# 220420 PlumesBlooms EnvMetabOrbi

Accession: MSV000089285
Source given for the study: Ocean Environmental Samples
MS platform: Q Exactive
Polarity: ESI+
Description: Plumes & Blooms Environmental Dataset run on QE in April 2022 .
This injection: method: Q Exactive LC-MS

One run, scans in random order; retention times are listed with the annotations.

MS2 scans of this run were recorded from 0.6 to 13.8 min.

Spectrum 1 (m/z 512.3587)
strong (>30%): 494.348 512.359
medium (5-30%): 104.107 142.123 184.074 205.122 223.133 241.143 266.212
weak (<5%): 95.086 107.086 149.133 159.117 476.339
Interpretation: Likely formula C28H49NO7 ([M+H]+, ion C28H50NO7+). RT = 8.65 min.
Peak assignments: 95.086 = C7H11+; 104.107 = C5H14NO+; 107.086 = C8H11+; 142.123 = C8H16NO+; 149.133 = C11H17+; 159.117 = C12H15+; 184.074 = C9H12O4+•; 205.122 = C13H17O2+; 223.133 = C13H19O3+; 241.143 = C13H21O4+; 266.212 = C16H28NO2+; 476.339 = C28H46NO5+ (loss of 2 H2O); 494.348 = C28H48NO6+ (loss of H2O); 512.359 = C28H50NO7+ (precursor)

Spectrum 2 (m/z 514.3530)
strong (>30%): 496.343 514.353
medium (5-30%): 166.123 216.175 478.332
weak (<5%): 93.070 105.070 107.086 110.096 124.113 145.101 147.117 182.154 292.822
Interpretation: The ion is C31H48NO5+. RT = 7.04 min.
Peak assignments: 93.070 = C7H9+; 105.070 = C8H9+; 107.086 = C8H11+; 110.096 = C7H12N+; 124.113 = C8H14N+; 145.101 = C11H13+; 147.117 = C11H15+; 166.123 = C10H16NO+; 182.154 = C11H20NO+; 216.175 = C15H22N+; 478.332 = C31H44NO3+ (loss of 2 H2O); 496.343 = C31H46NO4+ (loss of H2O); 514.353 = C31H48NO5+ (precursor)

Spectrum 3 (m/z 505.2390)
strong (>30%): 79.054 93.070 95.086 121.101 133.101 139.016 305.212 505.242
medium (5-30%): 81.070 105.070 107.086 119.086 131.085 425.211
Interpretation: Ion C23H36ClF2N4O4+; neutral C23H35ClF2N4O4, RDBE 7; structure open. RT = 8.62 min.
Peak assignments: 79.054 = C6H7+; 81.070 = C6H9+; 93.070 = C7H9+; 95.086 = C7H11+; 105.070 = C8H9+; 119.086 = C9H11+; 121.101 = C9H13+; 131.085 = C10H11+; 133.101 = C10H13+; 425.211 = C21H31ClFN4O2+ (loss of C2H5FO2); 505.242 = C23H36ClF2N4O4+ (precursor)

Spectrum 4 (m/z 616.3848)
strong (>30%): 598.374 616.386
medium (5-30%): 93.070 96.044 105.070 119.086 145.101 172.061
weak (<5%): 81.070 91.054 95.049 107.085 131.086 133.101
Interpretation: The ion is C35H54NO8+. RT = 7.36 min.
Peak assignments: 81.070 = C6H9+; 91.054 = C7H7+; 93.070 = C7H9+; 95.049 = C6H7O+; 96.044 = C5H6NO+; 105.070 = C8H9+; 107.085 = C8H11+; 119.086 = C9H11+; 131.086 = C10H11+; 133.101 = C10H13+; 145.101 = C11H13+; 172.061 = C7H10NO4+; 598.374 = C35H52NO7+ (loss of H2O); 616.386 = C35H54NO8+ (precursor)

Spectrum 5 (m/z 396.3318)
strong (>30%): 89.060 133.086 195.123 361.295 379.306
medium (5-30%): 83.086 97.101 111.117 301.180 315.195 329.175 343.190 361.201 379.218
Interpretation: Likely formula C20H42O6 ([M+NH4]+, ion C20H46NO6+). RT = 8.79 min.
Candidates for C20H42O6 [M+NH4]+, with the chance of each: CCCCCCCCCCC(O)COCCOCCOCCOCCO 0.23; OCCCCCCCCCCCCOCCOCCOCCOCCO 0.06; none of these 0.71
Peak assignments: 83.086 = C6H11+; 89.060 = C4H9O2+; 97.101 = C7H13+; 111.117 = C8H15+; 133.086 = C6H13O3+; 195.123 = C8H19O5+; 361.295 = C20H41O5+ (loss of H2O + NH3); 379.306 = C20H43O6+ (loss of NH3)

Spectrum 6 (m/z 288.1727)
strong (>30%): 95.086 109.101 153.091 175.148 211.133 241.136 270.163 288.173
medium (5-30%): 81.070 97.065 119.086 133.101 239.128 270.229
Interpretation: Formula only (level 4): C14H26NO3P, [M+H]+. RT = 7.28 min.
Peak assignments: 81.070 = C6H9+; 95.086 = C7H11+; 109.101 = C8H13+; 119.086 = C9H11+; 133.101 = C10H13+; 175.148 = C13H19+; 288.173 = C14H27NO3P+ (precursor)

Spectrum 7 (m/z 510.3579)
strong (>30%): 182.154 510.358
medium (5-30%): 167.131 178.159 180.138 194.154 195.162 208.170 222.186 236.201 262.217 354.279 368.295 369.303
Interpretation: Tentative composition C32H48NO4+. RT = 8.40 min.
Peak assignments: 178.159 = C12H20N+; 180.138 = C11H18NO+; 182.154 = C11H20NO+; 194.154 = C12H20NO+; 208.170 = C13H22NO+; 222.186 = C14H24NO+; 236.201 = C15H26NO+; 262.217 = C17H28NO+; 354.279 = C24H36NO+; 368.295 = C25H38NO+; 369.303 = C25H39NO+•; 510.358 = C32H48NO4+ (precursor)

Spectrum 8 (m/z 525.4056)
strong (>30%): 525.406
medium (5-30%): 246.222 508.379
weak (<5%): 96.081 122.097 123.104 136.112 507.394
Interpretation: The ion is C33H53N2O3+. RT = 6.54 min.
Peak assignments: 96.081 = C6H10N+; 122.097 = C8H12N+; 136.112 = C9H14N+; 246.222 = C17H28N+; 507.394 = C33H51N2O2+ (loss of H2O); 508.379 = C33H50NO3+ (loss of NH3); 525.406 = C33H53N2O3+ (precursor)

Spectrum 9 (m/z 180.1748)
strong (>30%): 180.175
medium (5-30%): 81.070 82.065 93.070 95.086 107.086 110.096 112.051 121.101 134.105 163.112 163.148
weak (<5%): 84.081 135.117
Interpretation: The ion is C12H22N+. RT = 7.22 min.
Peak assignments: 81.070 = C6H9+ (loss of C6H13N); 82.065 = C5H8N+ (loss of C7H14); 84.081 = C5H10N+ (loss of C7H12); 93.070 = C7H9+ (loss of C5H13N); 95.086 = C7H11+ (loss of C5H11N); 107.086 = C8H11+ (loss of C4H11N); 110.096 = C7H12N+ (loss of C5H10); 121.101 = C9H13+ (loss of C3H9N); 135.117 = C10H15+ (loss of C2H7N); 163.148 = C12H19+ (loss of NH3); 180.175 = C12H22N+ (precursor)

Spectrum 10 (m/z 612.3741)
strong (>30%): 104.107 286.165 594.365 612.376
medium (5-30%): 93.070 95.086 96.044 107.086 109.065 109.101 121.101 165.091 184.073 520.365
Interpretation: Precursor ion composition C32H54NO10+; no structure assigned. RT = 7.95 min.
Peak assignments: 93.070 = C7H9+; 95.086 = C7H11+; 96.044 = C5H6NO+; 104.107 = C5H14NO+; 107.086 = C8H11+; 109.065 = C7H9O+; 109.101 = C8H13+; 121.101 = C9H13+; 165.091 = C10H13O2+; 184.073 = C9H12O4+•; 286.165 = C14H24NO5+; 594.365 = C32H52NO9+ (loss of H2O); 612.376 = C32H54NO10+ (precursor)

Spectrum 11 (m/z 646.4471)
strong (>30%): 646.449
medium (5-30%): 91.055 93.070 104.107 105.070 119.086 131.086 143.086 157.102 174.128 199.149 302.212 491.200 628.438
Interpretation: Level 3: PC 26:2 | C34H64NO8P | [M+H]+. RT = 8.57 min.
Peak assignments: 91.055 = C7H7+; 93.070 = C7H9+; 104.107 = C5H14NO+; 105.070 = C8H9+; 119.086 = C9H11+; 131.086 = C10H11+; 143.086 = C11H11+; 157.102 = C12H13+; 174.128 = C12H16N+; 302.212 = C19H28NO2+; 646.449 = C34H65NO8P+ (precursor)

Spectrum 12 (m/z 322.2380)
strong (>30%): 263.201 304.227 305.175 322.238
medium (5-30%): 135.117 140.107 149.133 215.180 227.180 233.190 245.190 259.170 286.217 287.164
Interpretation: The ion is C19H32NO3+. RT = 7.91 min.
Peak assignments: 135.117 = C10H15+; 140.107 = C8H14NO+; 149.133 = C11H17+; 215.180 = C16H23+; 227.180 = C17H23+ (loss of C2H9NO3); 233.190 = C16H25O+ (loss of C3H7NO2); 245.190 = C17H25O+ (loss of C2H7NO2); 259.170 = C17H23O2+ (loss of C2H9NO); 263.201 = C17H27O2+ (loss of C2H5NO); 286.217 = C19H28NO+ (loss of 2 H2O); 304.227 = C19H30NO2+ (loss of H2O); 322.238 = C19H32NO3+ (precursor)

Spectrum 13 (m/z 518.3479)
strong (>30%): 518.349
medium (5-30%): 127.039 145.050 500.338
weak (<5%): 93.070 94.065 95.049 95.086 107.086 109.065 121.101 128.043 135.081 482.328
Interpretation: The ion is C30H48NO6+. RT = 8.11 min.
Peak assignments: 93.070 = C7H9+; 94.065 = C6H8N+; 95.049 = C6H7O+; 95.086 = C7H11+; 107.086 = C8H11+; 109.065 = C7H9O+; 121.101 = C9H13+; 127.039 = C6H7O3+; 135.081 = C9H11O+; 145.050 = C6H9O4+; 482.328 = C30H44NO4+ (loss of 2 H2O); 500.338 = C30H46NO5+ (loss of H2O); 518.349 = C30H48NO6+ (precursor)

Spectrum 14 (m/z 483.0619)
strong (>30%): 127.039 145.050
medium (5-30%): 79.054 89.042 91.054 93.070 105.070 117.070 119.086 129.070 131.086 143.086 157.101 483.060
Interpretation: Precursor ion composition C16H19O17+; no structure assigned. RT = 7.33 min.
Peak assignments: 79.054 = C6H7+; 91.054 = C7H7+; 93.070 = C7H9+; 105.070 = C8H9+; 117.070 = C9H9+; 119.086 = C9H11+; 127.039 = C6H7O3+; 129.070 = C10H9+; 131.086 = C10H11+; 143.086 = C11H11+; 145.050 = C6H9O4+; 483.060 = C16H19O17+ (precursor)

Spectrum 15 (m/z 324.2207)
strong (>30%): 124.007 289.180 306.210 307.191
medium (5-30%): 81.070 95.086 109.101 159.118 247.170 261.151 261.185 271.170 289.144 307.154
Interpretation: Likely formula C15H33NO4S ([M+H]+, ion C15H34NO4S+). Class: Organic sulfonic acids and derivatives. RT = 8.72 min.
Candidates for C15H33NO4S [M+H]+, with the chance of each: CCCCCCCCCCCCC(O)C(N)CS(=O)(=O)O (in silico) 0.13; CC(C)CCCCCCCCCC(O)C(N)CS(=O)(=O)O (in silico) 0.03; none of these 0.84
Peak assignments: 81.070 = C6H9+; 95.086 = C7H11+; 109.101 = C8H13+; 124.007 = C2H6NO3S+; 159.118 = C12H15+; 261.151 = C13H25O3S+ (loss of C2H9NO); 306.210 = C15H32NO3S+ (loss of H2O)

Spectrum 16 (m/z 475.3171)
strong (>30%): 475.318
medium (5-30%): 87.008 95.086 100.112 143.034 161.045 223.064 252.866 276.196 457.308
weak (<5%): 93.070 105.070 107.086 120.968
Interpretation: Precursor ion composition C27H43N2O5+; no structure assigned. RT = 6.88 min.
Peak assignments: 87.008 = C3H3O3+; 93.070 = C7H9+; 95.086 = C7H11+; 100.112 = C6H14N+; 105.070 = C8H9+; 107.086 = C8H11+; 143.034 = C6H7O4+; 161.045 = C6H9O5+; 223.064 = C14H9NO2+•; 276.196 = C17H26NO2+; 457.308 = C27H41N2O4+ (loss of H2O); 475.318 = C27H43N2O5+ (precursor)

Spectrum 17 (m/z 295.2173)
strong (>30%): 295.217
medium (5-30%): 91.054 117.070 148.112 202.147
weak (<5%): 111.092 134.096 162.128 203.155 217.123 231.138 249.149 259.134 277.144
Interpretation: The ion is C20H27N2+. Class: Organonitrogen compounds. RT = 6.27 min.
Peak assignments: 91.054 = C7H7+; 111.092 = C6H11N2+; 117.070 = C9H9+; 134.096 = C9H12N+; 148.112 = C10H14N+; 162.128 = C11H16N+; 202.147 = C13H18N2+•; 203.155 = C13H19N2+ (loss of C7H8); 295.217 = C20H27N2+ (precursor)

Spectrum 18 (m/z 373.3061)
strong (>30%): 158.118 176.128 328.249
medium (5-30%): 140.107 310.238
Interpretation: Tentative composition C20H41N2O4+. RT = 8.81 min.
Peak assignments: 140.107 = C8H14NO+; 158.118 = C8H16NO2+; 176.128 = C8H18NO3+; 310.238 = C18H32NO3+ (loss of C2H9NO); 328.249 = C18H34NO4+ (loss of C2H7N)

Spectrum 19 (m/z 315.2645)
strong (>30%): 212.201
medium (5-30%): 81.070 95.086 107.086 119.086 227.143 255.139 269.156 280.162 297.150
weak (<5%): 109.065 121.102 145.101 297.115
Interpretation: The ion is C17H35N2O3+. Class: Carboxylic acids and derivatives. RT = 6.93 min.
Candidates for C17H34N2O3 [M+H]+, with the chance of each: 2-[3-(decanoylamino)propyl-dimethylazaniumyl]acetate, CCCCCCCCCC(=O)NCCC[N+](C)(C)CC(=O)[O-] 0.30; none of these 0.70
Peak assignments: 81.070 = C6H9+; 95.086 = C7H11+; 107.086 = C8H11+; 109.065 = C7H9O+; 119.086 = C9H11+; 121.102 = C9H13+; 145.101 = C11H13+; 212.201 = C13H26NO+

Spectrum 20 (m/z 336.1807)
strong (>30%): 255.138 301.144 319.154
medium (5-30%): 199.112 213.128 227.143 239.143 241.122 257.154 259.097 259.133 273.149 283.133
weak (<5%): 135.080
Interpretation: Level 3: related to the [M+NH4]+ ion of 11a-Hydroxy-4,4,9-trimethyl-9-vinyl-1,2,3,4,9,10,11,11a-octahydrodibenzo[c,e]oxepine-5,7-dione, C=CC1(C)C=C2C(=O)OC(=O)C3=C(CCCC3(C)C)C2(O)CC1, with +O -CH2 (+1.9793 Da). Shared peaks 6, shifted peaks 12. So [M+NH4]+ of C18H22O5. The formula is firmer than the structure. RT = 6.87 min.
Peak assignments: 199.112 = C14H15O+; 227.143 = C16H19O+; 239.143 = C17H19O+ (loss of CH7NO4); 241.122 = C16H17O2+ (loss of C2H9NO3); 255.138 = C17H19O2+ (loss of CH7NO3); 257.154 = C17H21O2+ (loss of CH5NO3); 273.149 = C17H21O3+ (loss of CH5NO2); 283.133 = C18H19O3+ (loss of 2 H2O + NH3); 301.144 = C18H21O4+ (loss of H2O + NH3); 319.154 = C18H23O5+ (loss of NH3)

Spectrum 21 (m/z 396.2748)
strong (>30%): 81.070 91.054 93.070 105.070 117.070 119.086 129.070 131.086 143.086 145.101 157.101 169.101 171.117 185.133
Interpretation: The ion is C22H38NO5+. RT = 8.29 min.
Peak assignments: 81.070 = C6H9+; 91.054 = C7H7+; 93.070 = C7H9+; 105.070 = C8H9+; 117.070 = C9H9+; 119.086 = C9H11+; 129.070 = C10H9+; 131.086 = C10H11+; 143.086 = C11H11+; 145.101 = C11H13+; 157.101 = C12H13+; 169.101 = C13H13+; 171.117 = C13H15+; 185.133 = C14H17+

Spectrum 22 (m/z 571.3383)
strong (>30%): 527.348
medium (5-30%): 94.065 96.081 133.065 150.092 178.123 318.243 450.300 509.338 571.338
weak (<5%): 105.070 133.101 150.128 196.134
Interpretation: Likely formula C32H46N2O7 ([M+H]+, ion C32H47N2O7+). RT = 6.39 min.
Peak assignments: 94.065 = C6H8N+; 96.081 = C6H10N+; 105.070 = C8H9+; 133.065 = C9H9O+; 133.101 = C10H13+; 150.092 = C9H12NO+; 150.128 = C10H16N+; 178.123 = C11H16NO+; 196.134 = C11H18NO2+; 318.243 = C20H32NO2+; 450.300 = C29H40NO3+; 509.338 = C31H45N2O4+ (loss of CH2O3); 527.348 = C31H47N2O5+ (loss of CO2); 571.338 = C32H47N2O7+ (precursor)

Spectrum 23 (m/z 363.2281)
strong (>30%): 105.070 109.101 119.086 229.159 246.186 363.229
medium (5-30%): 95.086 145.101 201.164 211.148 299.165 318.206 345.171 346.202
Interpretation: Likely formula C20H30N2O4 ([M+H]+, ion C20H31N2O4+). RT = 6.13 min.
Peak assignments: 95.086 = C7H11+; 105.070 = C8H9+; 109.101 = C8H13+; 119.086 = C9H11+; 145.101 = C11H13+; 201.164 = C15H21+; 211.148 = C16H19+; 229.159 = C16H21O+; 246.186 = C16H24NO+; 299.165 = C19H23O3+ (loss of CH8N2O); 318.206 = C19H28NO3+ (loss of CH3NO); 346.202 = C20H28NO4+ (loss of NH3); 363.229 = C20H31N2O4+ (precursor)

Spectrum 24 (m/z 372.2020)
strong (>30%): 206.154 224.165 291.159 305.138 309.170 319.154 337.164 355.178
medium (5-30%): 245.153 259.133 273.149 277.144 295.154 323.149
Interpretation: The ion is C18H30NO7+. RT = 6.74 min.
Peak assignments: 206.154 = C13H20NO+; 224.165 = C13H22NO2+; 245.153 = C16H21O2+; 259.133 = C16H19O3+; 273.149 = C17H21O3+ (loss of CH9NO4); 277.144 = C16H21O4+ (loss of C2H9NO3); 291.159 = C17H23O4+ (loss of CH7NO3); 295.154 = C16H23O5+ (loss of C2H7NO2); 305.138 = C17H21O5+ (loss of CH9NO2); 309.170 = C17H25O5+ (loss of CH5NO2); 319.154 = C18H23O5+ (loss of 2 H2O + NH3); 323.149 = C17H23O6+ (loss of CH7NO); 337.164 = C18H25O6+ (loss of H2O + NH3)

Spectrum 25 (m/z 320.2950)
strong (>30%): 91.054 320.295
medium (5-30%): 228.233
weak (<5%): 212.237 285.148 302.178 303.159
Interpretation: The ion is C21H38NO+. Class: Benzene and substituted derivatives. RT = 7.20 min.
Candidates for C21H38NO [M]+, with the chance of each: benzyl-(2-hydroxydodecyl)-dimethylazanium, CCCCCCCCCCC(O)C[N+](C)(C)Cc1ccccc1 0.18; benzyl-(12-hydroxydodecyl)-dimethylazanium, C[N+](C)(CCCCCCCCCCCCO)Cc1ccccc1 0.12; benzyl-(11-hydroxydodecyl)-dimethylazanium, CC(O)CCCCCCCCCC[N+](C)(C)Cc1ccccc1 0.05; none of these 0.65
Peak assignments: 91.054 = C7H7+; 212.237 = C14H30N+; 228.233 = C14H30NO+ (loss of C7H8); 320.295 = C21H38NO+ (precursor)

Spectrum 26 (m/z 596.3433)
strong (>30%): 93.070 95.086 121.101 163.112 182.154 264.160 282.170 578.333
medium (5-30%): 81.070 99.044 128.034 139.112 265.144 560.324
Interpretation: The ion is C31H50NO10+. RT = 8.05 min.
Peak assignments: 81.070 = C6H9+; 93.070 = C7H9+; 95.086 = C7H11+; 99.044 = C5H7O2+; 121.101 = C9H13+; 128.034 = C5H6NO3+; 139.112 = C9H15O+; 163.112 = C11H15O+; 182.154 = C11H20NO+; 264.160 = C15H22NO3+; 265.144 = C15H21O4+; 282.170 = C15H24NO4+; 560.324 = C31H46NO8+ (loss of 2 H2O); 578.333 = C31H48NO9+ (loss of H2O)
